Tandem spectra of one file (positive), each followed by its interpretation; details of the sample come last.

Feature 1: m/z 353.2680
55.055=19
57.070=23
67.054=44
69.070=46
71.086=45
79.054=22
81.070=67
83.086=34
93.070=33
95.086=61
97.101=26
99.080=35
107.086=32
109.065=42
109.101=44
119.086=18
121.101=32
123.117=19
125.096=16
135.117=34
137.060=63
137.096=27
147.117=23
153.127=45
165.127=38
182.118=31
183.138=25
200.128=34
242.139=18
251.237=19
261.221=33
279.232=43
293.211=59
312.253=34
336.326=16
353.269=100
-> Ion formula probably C21H37O4+. Retention 395 s.
Peak assignments: 55.055 C4H7+; 57.070 C4H9+; 67.054 C5H7+; 69.070 C5H9+; 71.086 C5H11+; 79.054 C6H7+; 81.070 C6H9+; 83.086 C6H11+; 93.070 C7H9+; 95.086 C7H11+; 97.101 C7H13+; 99.080 C6H11O+; 107.086 C8H11+; 109.065 C7H9O+; 109.101 C8H13+; 119.086 C9H11+; 121.101 C9H13+; 123.117 C9H15+; 125.096 C8H13O+; 135.117 C10H15+; 137.060 C8H9O2+; 137.096 C9H13O+; 147.117 C11H15+; 153.127 C10H17O+; 165.127 C11H17O+; 183.138 C11H19O2+; 251.237 C17H31O+; 261.221 C18H29O+ (C3H8O3 lost); 279.232 C18H31O2+ (C3H6O2 lost); 293.211 C18H29O3+ (C3H8O lost); 353.269 C21H37O4+ (precursor)

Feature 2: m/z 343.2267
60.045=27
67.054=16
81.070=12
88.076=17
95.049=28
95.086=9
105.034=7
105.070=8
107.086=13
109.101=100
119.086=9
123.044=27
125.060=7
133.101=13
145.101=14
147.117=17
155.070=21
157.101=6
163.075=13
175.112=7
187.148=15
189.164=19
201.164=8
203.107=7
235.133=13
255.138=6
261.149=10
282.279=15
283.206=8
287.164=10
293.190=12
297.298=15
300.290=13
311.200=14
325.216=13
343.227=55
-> Ion formula C22H31O3+; adduct and structure open. Retention 393 s.
Peak assignments: 67.054 C5H7+; 81.070 C6H9+; 95.049 C6H7O+; 95.086 C7H11+; 105.034 C7H5O+; 105.070 C8H9+; 107.086 C8H11+; 109.101 C8H13+; 119.086 C9H11+; 123.044 C7H7O2+; 125.060 C7H9O2+; 133.101 C10H13+; 145.101 C11H13+; 147.117 C11H15+; 155.070 C8H11O3+; 157.101 C12H13+; 163.075 C10H11O2+; 175.112 C12H15O+; 187.148 C14H19+; 189.164 C14H21+; 201.164 C15H21+; 203.107 C13H15O2+; 235.133 C14H19O3+; 255.138 C17H19O2+ (C5H12O lost); 261.149 C16H21O3+ (C6H10 lost); 283.206 C20H27O+ (C2H4O2 lost); 287.164 C18H23O3+ (C4H8 lost); 293.190 C21H25O+ (CH6O2 lost); 311.200 C21H27O2+ (CH4O lost); 325.216 C22H29O2+ (H2O lost); 343.227 C22H31O3+ (precursor)

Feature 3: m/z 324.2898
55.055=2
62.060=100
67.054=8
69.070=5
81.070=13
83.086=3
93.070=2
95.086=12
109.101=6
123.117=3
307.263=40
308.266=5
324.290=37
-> Lipid NAE 18:2 (C20H37NO2, [M+H]+); chains and positions are not fixed. Retention 392 s.
Peak assignments: 62.060 C2H8NO+; 67.054 C5H7+; 69.070 C5H9+; 81.070 C6H9+; 95.086 C7H11+; 109.101 C8H13+; 307.263 C20H35O2+ (NH3 lost); 324.290 C20H38NO2+ (precursor)

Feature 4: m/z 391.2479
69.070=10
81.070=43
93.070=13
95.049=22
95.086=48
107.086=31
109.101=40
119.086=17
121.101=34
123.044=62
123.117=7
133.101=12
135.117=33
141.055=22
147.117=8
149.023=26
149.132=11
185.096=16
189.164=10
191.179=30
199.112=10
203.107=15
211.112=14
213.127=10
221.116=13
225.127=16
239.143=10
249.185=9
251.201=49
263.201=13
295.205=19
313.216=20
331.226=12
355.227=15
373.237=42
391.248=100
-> Ion formula C23H35O5+; adduct and structure open. Retention 392 s.
Peak assignments: 69.070 C5H9+; 81.070 C6H9+; 93.070 C7H9+; 95.049 C6H7O+; 95.086 C7H11+; 107.086 C8H11+; 109.101 C8H13+; 119.086 C9H11+; 121.101 C9H13+; 123.044 C7H7O2+; 123.117 C9H15+; 133.101 C10H13+; 135.117 C10H15+; 141.055 C7H9O3+; 147.117 C11H15+; 149.023 C8H5O3+; 149.132 C11H17+; 185.096 C13H13O+; 189.164 C14H21+; 191.179 C14H23+; 199.112 C14H15O+; 203.107 C13H15O2+; 211.112 C15H15O+; 213.127 C15H17O+; 221.116 C13H17O3+; 249.185 C16H25O2+; 251.201 C16H27O2+; 263.201 C17H27O2+; 295.205 C21H27O+ (C2H8O4 lost); 313.216 C21H29O2+ (C2H6O3 lost); 331.226 C21H31O3+ (C2H4O2 lost); 355.227 C23H31O3+ (2 H2O lost); 373.237 C23H33O4+ (H2O lost); 391.248 C23H35O5+ (precursor)

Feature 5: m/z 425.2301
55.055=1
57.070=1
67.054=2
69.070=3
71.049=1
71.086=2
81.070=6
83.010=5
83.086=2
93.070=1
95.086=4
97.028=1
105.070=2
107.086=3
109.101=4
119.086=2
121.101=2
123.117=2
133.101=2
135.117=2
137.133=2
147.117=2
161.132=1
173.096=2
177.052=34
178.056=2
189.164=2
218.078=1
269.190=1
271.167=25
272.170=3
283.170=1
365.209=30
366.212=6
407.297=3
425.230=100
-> C24H34NaO5+; most likely C24H34O5 as [M+Na]+. No structure assigned. Retention 392 s.
Peak assignments: 67.054 C5H7+; 69.070 C5H9+; 71.086 C5H11+; 81.070 C6H9+; 83.010 C2H4NaO2+; 83.086 C6H11+; 95.086 C7H11+; 105.070 C8H9+; 107.086 C8H11+; 109.101 C8H13+; 119.086 C9H11+; 121.101 C9H13+; 123.117 C9H15+; 133.101 C10H13+; 135.117 C10H15+; 137.133 C10H17+; 147.117 C11H15+; 173.096 C12H13O+; 177.052 C8H10NaO3+; 189.164 C14H21+; 271.167 C16H24NaO2+; 365.209 C22H30NaO3+ (C2H4O2 lost); 425.230 C24H34NaO5+ (precursor)

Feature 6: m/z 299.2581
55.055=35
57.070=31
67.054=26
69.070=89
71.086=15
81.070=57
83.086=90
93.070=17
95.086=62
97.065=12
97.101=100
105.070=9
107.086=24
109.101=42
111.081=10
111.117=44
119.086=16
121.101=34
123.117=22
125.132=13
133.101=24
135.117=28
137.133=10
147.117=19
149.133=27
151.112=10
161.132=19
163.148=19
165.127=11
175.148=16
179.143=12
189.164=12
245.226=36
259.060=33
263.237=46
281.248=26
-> Ion formula C18H35O3+; adduct and structure open. Retention 396 s.
Peak assignments: 55.055 C4H7+; 57.070 C4H9+; 67.054 C5H7+; 69.070 C5H9+; 71.086 C5H11+; 81.070 C6H9+; 83.086 C6H11+; 93.070 C7H9+; 95.086 C7H11+; 97.065 C6H9O+; 97.101 C7H13+; 105.070 C8H9+; 107.086 C8H11+; 109.101 C8H13+; 111.081 C7H11O+; 111.117 C8H15+; 119.086 C9H11+; 121.101 C9H13+; 123.117 C9H15+; 125.132 C9H17+; 133.101 C10H13+; 135.117 C10H15+; 137.133 C10H17+; 147.117 C11H15+; 149.133 C11H17+; 151.112 C10H15O+; 161.132 C12H17+; 163.148 C12H19+; 245.226 C18H29+ (3 H2O lost); 263.237 C18H31O+ (2 H2O lost); 281.248 C18H33O2+ (H2O lost)

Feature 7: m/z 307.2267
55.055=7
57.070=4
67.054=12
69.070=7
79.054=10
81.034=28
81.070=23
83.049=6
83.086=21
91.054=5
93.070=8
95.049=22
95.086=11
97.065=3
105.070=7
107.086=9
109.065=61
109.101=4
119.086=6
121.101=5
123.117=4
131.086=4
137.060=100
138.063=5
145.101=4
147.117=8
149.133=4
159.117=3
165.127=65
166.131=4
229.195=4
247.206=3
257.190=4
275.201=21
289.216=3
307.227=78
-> Ion formula C19H31O3+; adduct and structure open. Retention 390 s.
Peak assignments: 55.055 C4H7+; 57.070 C4H9+; 67.054 C5H7+; 69.070 C5H9+; 79.054 C6H7+; 81.034 C5H5O+; 81.070 C6H9+; 83.049 C5H7O+; 83.086 C6H11+; 91.054 C7H7+; 93.070 C7H9+; 95.049 C6H7O+; 95.086 C7H11+; 105.070 C8H9+; 107.086 C8H11+; 109.065 C7H9O+; 119.086 C9H11+; 121.101 C9H13+; 131.086 C10H11+; 137.060 C8H9O2+; 145.101 C11H13+; 147.117 C11H15+; 149.133 C11H17+; 165.127 C11H17O+; 257.190 C18H25O+ (CH6O2 lost); 275.201 C18H27O2+ (CH4O lost); 307.227 C19H31O3+ (precursor)

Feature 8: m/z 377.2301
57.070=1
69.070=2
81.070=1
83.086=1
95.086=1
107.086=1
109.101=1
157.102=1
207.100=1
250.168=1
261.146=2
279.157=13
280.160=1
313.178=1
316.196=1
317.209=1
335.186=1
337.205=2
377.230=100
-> C20H34NaO5+; most likely C20H34O5 as [M+Na]+. No structure assigned. Retention 396 s.
Peak assignments: 57.070 C4H9+; 69.070 C5H9+; 81.070 C6H9+; 83.086 C6H11+; 95.086 C7H11+; 109.101 C8H13+; 207.100 C10H16NaO3+; 261.146 C14H22NaO3+; 279.157 C14H24NaO4+ (C6H10O lost); 317.209 C18H30NaO3+ (C2H4O2 lost); 377.230 C20H34NaO5+ (precursor)
Chance of each structure for C20H34O5 [M+Na]+: CCC1OC(=O)C(C)=CC(C)C(O)C(C)CCC(=O)C(C)C(O)C1C, p=0.07; CCC1OC(=O)C(C)C(O)C(C)C(O)C(C)CCC(=O)C(C)=CC1C, p=0.06; not listed, p=0.87

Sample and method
Species: Alternaria
Instrument: Q Exactive
Material: fungal culture extract
Time: 3 weeks
Method: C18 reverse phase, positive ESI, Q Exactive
Extract: ethyl acetate
Study: Chemical and Genetic Fungal Diversity
